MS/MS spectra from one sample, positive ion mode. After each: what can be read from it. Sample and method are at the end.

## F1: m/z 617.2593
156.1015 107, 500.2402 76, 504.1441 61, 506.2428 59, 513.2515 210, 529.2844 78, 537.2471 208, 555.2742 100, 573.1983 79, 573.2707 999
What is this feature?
Likely formula C33H36N4O8 ([M+H]+, ion C33H37N4O8+). Class: Tetrapyrroles and derivatives. Retention time: 11.8 min.
Fragment ions: m/z 156.1015 C8H14NO2+; m/z 506.2428 C32H32N3O3+; m/z 513.2515 C32H35NO5+•; m/z 573.1983 C30H29N4O8+; m/z 573.2707 C32H37N4O6+

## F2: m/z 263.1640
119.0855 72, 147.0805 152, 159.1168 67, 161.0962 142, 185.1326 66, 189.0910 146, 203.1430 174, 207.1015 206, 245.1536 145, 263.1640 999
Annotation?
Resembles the [M+H]+ spectrum of Terrecyclic Acid (C=C1C(=O)CC2C3CCC(C(=O)O)C12CC3(C)C, m/z 249.1485); the precursor differs by +CH2. Likely C16H22O3, observed as [M+H]+. The link is tentative. Retention time: 11.8 min.
Fragment ions: m/z 119.0855 C9H11+; m/z 147.0805 C10H11O+; m/z 159.1168 C12H15+; m/z 161.0962 C11H13O+; m/z 185.1326 C14H17+; m/z 189.0910 C12H13O2+; m/z 203.1430 C14H19O+; m/z 207.1015 C12H15O3+; m/z 245.1536 C16H21O2+; m/z 263.1640 C16H23O3+ precursor

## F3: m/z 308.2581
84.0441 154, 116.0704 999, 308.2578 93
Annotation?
The ion is C19H34NO2+. Retention time: 11.8 min.
Fragment ions: m/z 84.0441 C4H6NO+; m/z 116.0704 C5H10NO2+; m/z 308.2578 C19H34NO2+ precursor

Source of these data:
Source given for the study: environmental samples
MS platform: Q Exactive
Preparation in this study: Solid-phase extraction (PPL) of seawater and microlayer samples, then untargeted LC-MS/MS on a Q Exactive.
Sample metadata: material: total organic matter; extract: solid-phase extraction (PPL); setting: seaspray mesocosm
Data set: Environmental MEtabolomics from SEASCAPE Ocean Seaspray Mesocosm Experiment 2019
